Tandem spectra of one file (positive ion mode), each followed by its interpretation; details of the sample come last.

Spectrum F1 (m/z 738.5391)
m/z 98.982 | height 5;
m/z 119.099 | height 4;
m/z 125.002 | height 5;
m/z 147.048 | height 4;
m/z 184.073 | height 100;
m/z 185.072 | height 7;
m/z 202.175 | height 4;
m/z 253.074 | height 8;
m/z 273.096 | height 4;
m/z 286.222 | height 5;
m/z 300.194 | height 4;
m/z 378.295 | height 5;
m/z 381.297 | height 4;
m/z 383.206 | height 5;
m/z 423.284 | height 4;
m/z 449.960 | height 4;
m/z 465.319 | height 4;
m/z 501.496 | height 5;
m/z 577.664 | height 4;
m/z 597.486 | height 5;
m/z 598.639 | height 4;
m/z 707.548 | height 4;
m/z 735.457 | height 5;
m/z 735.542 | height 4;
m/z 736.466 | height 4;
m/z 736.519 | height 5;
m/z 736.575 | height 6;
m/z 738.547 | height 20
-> Lipid: PC O-34:5 (C42H76NO7P, [M+H]+). Retention 608 s.
Assigned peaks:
  738.547 C42H77NO7P+ precursor
  300.194 C12H31NO5P+

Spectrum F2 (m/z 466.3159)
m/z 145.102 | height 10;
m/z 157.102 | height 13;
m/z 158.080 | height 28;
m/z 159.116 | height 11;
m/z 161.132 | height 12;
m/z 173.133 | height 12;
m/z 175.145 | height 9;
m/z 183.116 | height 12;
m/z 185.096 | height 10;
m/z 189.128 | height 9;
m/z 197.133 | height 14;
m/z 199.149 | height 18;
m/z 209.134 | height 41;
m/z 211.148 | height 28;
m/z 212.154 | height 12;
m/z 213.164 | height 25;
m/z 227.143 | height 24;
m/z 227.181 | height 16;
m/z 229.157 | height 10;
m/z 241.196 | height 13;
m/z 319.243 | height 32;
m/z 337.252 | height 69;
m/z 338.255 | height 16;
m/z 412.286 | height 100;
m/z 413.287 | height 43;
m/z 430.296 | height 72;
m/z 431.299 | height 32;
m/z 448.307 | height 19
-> Level 3: C26H43NO6 | [M+H]+ | glycocholic acid or isomer | CC(CCC(=O)NCC(=O)O)C1CCC2C3C(O)CC4CC(O)CCC4(C)C3CC(O)C12C. Retention 314 s.
Assigned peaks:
  448.307 C26H42NO5+ loss of H2O
  430.296 C26H40NO4+ loss of 2 H2O
  412.286 C26H38NO3+ loss of 3 H2O
  337.252 C24H33O+ loss of C2H11NO5
  319.243 C24H31+ loss of C2H13NO6
  241.196 C18H25+
  227.181 C17H23+
  227.143 C16H19O+
  213.164 C16H21+
  211.148 C16H19+
  209.134 C16H17+
  199.149 C15H19+
  197.133 C15H17+
  189.128 C13H17O+
  183.116 C14H15+
  173.133 C13H17+
  159.116 C12H15+
  158.080 C7H12NO3+
  157.102 C12H13+

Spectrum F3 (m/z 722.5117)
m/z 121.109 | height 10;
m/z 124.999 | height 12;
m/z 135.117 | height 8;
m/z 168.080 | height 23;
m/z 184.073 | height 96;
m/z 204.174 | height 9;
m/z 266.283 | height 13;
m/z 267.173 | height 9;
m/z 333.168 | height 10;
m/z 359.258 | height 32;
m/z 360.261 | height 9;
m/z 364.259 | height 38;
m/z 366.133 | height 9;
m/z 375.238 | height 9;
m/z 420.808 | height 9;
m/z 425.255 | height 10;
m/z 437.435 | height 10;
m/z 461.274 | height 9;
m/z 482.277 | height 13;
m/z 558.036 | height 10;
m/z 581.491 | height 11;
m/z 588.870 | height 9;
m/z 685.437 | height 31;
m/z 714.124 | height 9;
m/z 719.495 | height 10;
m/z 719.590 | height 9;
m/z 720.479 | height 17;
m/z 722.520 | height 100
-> Ion formula C41H73NO7P+; adduct and structure open. Class: Glycerophospholipids. Estimated probability 0.91. Retention 639 s.
Assigned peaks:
  722.520 C41H73NO7P+ precursor
  437.435 C29H57O2+
  359.258 C23H35O3+
  266.283 C18H36N+
  204.174 C14H22N+
  135.117 C10H15+
  124.999 C2H6O4P+

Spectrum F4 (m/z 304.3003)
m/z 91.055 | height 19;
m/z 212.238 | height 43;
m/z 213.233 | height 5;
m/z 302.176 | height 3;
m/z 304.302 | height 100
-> Ion formula C21H38N+; adduct and structure open. Estimated probability 1.00. Retention 820 s.
Assigned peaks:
  304.302 C21H38N+ precursor
  212.238 C14H30N+ loss of C7H8
  91.055 C7H7+

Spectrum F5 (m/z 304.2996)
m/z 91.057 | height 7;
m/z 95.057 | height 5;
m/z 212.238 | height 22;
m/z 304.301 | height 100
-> Ion formula C21H38N+; adduct and structure open. Class: Benzene and substituted derivatives. Estimated probability 1.00. Retention 664 s.
Assigned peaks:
  304.301 C21H38N+ precursor
  212.238 C14H30N+ loss of C7H8

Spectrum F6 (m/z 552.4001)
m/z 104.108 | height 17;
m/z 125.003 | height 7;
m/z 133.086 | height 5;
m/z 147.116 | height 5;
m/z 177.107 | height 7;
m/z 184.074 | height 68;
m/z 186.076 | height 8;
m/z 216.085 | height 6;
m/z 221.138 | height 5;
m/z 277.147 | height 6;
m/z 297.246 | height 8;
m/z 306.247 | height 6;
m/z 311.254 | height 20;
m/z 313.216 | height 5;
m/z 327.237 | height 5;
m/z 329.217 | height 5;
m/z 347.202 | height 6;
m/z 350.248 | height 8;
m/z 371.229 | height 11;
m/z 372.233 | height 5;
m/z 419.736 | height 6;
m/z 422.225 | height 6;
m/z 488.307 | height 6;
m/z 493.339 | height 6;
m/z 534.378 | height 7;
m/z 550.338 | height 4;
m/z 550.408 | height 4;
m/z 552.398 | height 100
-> Fragments are those of a lysophosphatidylcholine. Mass fits LPC 20:0, C28H58NO7P, as [M+H]+. Retention 510 s.
Assigned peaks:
  552.398 C28H59NO7P+ precursor
  350.248 C17H37NO4P+
  313.216 C14H34O5P+
  147.116 C11H15+
  104.108 C5H14NO+

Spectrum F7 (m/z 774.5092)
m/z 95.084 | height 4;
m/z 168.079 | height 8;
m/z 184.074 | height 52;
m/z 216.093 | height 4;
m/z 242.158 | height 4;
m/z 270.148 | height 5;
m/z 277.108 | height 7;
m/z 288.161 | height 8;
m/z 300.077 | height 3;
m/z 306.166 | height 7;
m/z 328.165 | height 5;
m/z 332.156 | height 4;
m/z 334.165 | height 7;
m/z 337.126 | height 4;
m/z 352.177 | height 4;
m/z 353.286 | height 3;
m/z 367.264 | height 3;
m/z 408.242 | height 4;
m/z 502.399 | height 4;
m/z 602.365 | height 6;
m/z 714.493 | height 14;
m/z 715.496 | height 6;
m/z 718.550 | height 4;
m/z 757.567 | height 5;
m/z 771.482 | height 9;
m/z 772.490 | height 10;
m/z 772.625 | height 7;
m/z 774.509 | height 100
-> phosphatidylcholine; PC 36:8; C44H72NO8P; [M+H]+. Retention 650 s.
Assigned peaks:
  774.509 C44H73NO8P+ precursor
  602.365 C34H53NO6P+ loss of C10H20O2
  502.399 C28H57NO4P+
  353.286 C25H37O+
  288.161 C17H22NO3+
  277.108 C15H17O5+
  168.079 C5H15NO3P+

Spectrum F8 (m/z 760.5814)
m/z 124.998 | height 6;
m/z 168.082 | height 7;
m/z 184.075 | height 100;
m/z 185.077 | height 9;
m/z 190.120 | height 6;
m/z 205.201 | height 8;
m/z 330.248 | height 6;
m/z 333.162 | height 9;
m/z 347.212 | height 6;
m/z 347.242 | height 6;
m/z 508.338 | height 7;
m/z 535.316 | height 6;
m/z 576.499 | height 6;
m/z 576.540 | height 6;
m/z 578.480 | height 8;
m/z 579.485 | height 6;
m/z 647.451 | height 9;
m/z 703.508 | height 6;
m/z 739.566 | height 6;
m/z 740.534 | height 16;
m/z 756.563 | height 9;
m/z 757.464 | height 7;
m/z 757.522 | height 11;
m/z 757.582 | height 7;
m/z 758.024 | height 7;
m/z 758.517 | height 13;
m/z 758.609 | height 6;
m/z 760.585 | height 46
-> Lipid: PC 34:1 (C42H82NO8P, [M+H]+). Sum composition; the individual chains are not resolved. Retention 609 s.
Assigned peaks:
  760.585 C42H83NO8P+ precursor
  578.480 C35H64NO5+ loss of C7H19O3P
  576.499 C36H66NO4+ loss of C6H17O4P
  508.338 C25H51NO7P+
  168.082 C12H10N+

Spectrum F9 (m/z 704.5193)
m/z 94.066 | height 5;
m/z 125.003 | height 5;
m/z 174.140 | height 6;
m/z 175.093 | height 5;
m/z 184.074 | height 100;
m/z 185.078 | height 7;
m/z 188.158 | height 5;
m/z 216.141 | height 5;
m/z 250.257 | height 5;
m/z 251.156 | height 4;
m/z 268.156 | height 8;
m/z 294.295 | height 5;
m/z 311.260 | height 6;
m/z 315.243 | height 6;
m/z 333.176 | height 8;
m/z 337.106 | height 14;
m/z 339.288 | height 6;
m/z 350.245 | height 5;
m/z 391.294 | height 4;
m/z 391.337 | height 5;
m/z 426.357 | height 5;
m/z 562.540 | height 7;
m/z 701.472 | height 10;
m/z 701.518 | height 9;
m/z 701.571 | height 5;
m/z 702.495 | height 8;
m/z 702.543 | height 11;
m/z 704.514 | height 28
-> Lipid: PC 30:1 (C38H74NO8P, [M+H]+). Retention 630 s.
Assigned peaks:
  426.357 C25H48NO4+
  350.245 C17H37NO4P+
  339.288 C21H39O3+
  311.260 C19H35O3+
  268.156 C14H22NO4+
  94.066 C6H8N+

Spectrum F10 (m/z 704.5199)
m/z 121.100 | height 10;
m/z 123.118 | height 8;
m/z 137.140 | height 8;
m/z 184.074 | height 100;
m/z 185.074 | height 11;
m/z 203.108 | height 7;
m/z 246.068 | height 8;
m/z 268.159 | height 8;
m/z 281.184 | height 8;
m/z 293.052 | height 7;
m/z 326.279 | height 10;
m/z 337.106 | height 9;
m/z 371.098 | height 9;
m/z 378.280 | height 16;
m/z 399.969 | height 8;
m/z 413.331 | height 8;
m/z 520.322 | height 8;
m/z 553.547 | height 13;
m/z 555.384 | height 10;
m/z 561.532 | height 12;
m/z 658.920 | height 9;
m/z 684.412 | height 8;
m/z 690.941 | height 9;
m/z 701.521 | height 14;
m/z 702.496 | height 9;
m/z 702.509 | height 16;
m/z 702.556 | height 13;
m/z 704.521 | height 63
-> PC 30:1, C38H74NO8P, [M+H]+; phosphatidylcholine by its class-specific fragments. Retention 632 s.
Assigned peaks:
  704.521 C38H75NO8P+ precursor
  203.108 C13H15O2+
  123.118 C9H15+

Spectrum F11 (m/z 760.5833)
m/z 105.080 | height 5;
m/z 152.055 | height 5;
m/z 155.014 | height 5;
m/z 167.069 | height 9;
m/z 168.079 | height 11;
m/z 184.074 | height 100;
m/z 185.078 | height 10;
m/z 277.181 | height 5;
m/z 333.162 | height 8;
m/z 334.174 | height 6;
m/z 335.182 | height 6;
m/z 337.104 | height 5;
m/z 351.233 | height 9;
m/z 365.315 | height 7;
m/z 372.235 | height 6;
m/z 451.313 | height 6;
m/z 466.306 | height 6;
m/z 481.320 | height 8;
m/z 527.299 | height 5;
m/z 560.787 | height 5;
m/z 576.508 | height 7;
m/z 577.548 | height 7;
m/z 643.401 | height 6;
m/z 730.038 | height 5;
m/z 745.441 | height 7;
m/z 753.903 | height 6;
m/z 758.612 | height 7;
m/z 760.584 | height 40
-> phosphatidylcholine; PC 34:1; C42H82NO8P; [M+H]+. Retention 584 s.
Assigned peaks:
  760.584 C42H83NO8P+ precursor
  576.508 C33H71NO4P+ loss of C9H12O4
  351.233 C24H31O2+
  277.181 C17H25O3+
  168.079 C5H15NO3P+
  152.055 C4H10NO5+

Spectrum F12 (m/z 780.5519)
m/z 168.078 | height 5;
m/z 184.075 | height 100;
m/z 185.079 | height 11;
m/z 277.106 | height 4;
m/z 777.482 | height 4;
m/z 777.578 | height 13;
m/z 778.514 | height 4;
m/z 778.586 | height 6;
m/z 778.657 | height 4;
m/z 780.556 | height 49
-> Fragments are those of a phosphatidylcholine. Mass fits PC 36:5, C44H78NO8P, as [M+H]+. Sum composition; the individual chains are not resolved. Retention 654 s.
Assigned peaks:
  780.556 C44H79NO8P+ precursor
  168.078 C5H15NO3P+

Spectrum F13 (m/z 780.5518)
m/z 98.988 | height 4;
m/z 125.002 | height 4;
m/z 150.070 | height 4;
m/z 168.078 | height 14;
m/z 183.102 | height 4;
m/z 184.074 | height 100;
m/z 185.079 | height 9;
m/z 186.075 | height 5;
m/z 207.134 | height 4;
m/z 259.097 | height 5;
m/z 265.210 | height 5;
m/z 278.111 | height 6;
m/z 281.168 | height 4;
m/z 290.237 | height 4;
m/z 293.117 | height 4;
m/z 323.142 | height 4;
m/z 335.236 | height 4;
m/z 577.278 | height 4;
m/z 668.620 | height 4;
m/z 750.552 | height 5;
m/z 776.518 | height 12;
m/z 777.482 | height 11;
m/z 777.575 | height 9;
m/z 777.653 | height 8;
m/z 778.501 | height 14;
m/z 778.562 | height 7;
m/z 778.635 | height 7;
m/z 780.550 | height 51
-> Lipid: PC 36:5 (C44H78NO8P, [M+H]+). Retention 649 s.
Assigned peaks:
  780.550 C44H79NO8P+ precursor
  259.097 C15H15O4+
  186.075 C8H12NO4+
  168.078 C5H15NO3P+

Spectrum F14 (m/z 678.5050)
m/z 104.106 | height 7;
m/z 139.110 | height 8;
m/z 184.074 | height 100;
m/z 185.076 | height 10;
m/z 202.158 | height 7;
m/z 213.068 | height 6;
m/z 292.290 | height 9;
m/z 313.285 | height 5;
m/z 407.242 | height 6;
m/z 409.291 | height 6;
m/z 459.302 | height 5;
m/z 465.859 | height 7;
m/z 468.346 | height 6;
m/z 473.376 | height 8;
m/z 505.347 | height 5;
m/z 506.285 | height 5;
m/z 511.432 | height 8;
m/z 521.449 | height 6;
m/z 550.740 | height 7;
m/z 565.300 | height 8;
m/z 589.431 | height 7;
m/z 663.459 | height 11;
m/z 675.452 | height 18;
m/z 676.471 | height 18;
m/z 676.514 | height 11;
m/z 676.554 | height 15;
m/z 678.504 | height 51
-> phosphatidylcholine; PC 28:0; C36H72NO8P; [M+H]+. Retention 607 s.
Assigned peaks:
  678.504 C36H73NO8P+ precursor
  473.376 C27H54O4P+
  468.346 C23H51NO6P+
  213.068 C10H14O3P+
  202.158 C14H20N+
  104.106 C5H14NO+

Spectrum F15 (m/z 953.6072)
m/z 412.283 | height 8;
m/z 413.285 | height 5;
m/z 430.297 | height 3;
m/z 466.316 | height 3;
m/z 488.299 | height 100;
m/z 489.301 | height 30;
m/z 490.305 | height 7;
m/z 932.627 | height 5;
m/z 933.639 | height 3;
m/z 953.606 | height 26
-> Ion formula C52H86N2NaO12+; adduct and structure open. Class: Steroids and steroid derivatives. Estimated probability 1.00. Retention 338 s.

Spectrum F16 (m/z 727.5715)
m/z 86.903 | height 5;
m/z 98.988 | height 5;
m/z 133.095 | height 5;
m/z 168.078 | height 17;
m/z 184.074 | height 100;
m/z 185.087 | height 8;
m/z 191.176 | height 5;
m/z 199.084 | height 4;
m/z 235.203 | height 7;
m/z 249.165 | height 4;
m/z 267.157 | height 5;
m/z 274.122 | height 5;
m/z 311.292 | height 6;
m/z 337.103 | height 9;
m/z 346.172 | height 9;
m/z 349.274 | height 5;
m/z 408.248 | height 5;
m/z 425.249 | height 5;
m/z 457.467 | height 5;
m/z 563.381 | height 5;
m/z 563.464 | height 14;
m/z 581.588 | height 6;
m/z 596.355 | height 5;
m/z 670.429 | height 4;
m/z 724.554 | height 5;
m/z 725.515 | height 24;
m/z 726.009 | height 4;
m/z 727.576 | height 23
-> SM 36:3;O2, C41H79N2O6P, [M+H]+; sphingomyelin by its class-specific fragments. Retention 609 s.
Assigned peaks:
  727.576 C41H80N2O6P+ precursor
  408.248 C19H39NO6P+
  349.274 C22H37O3+
  249.165 C19H21+
  235.203 C11H27N2O3+
  199.084 C5H16N2O4P+
  191.176 C9H23N2O2+
  168.078 C5H15NO3P+

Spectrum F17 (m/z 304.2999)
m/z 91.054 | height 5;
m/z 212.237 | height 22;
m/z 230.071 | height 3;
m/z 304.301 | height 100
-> Ion formula C21H38N+; adduct and structure open. Class: Benzene and substituted derivatives. Estimated probability 1.00. Retention 850 s.
Assigned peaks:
  304.301 C21H38N+ precursor
  212.237 C14H30N+ loss of C7H8
  91.054 C7H7+

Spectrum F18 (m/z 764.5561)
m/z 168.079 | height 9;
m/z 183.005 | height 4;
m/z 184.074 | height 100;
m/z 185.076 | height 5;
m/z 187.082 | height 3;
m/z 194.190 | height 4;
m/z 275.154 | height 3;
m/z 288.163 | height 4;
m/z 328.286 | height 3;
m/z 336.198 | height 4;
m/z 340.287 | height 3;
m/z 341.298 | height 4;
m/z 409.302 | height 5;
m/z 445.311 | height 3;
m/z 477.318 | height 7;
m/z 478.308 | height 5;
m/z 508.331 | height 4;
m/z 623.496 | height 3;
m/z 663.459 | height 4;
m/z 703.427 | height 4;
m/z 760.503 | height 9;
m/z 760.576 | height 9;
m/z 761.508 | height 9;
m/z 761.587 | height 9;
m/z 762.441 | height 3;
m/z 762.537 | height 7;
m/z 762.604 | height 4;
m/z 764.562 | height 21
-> [M+H]+ of PC O-36:6, C44H78NO7P (rule-based lipid annotation). Retention 618 s.
Assigned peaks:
  764.562 C44H79NO7P+ precursor
  478.308 C27H45NO4P+
  477.318 C28H46O4P+
  168.079 C5H15NO3P+

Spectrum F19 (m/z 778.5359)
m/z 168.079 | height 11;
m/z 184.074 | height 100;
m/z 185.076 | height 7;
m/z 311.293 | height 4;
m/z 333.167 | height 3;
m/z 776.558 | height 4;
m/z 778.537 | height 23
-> PC 36:6, C44H76NO8P, [M+H]+; phosphatidylcholine by its class-specific fragments. Retention 578 s.
Assigned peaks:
  778.537 C44H77NO8P+ precursor
  311.293 C20H39O2+
  168.079 C5H15NO3P+

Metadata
Sample origin: Tunicata
MS platform: Bruker Maxis qTOF
Preparation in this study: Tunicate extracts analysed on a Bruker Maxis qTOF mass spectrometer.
This injection: setting: South Africa marine collection; method: Bruker Maxis qTOF; material: tunicate extract
Title: South African Tunicate Collection
Tags: Tunicates
MassIVE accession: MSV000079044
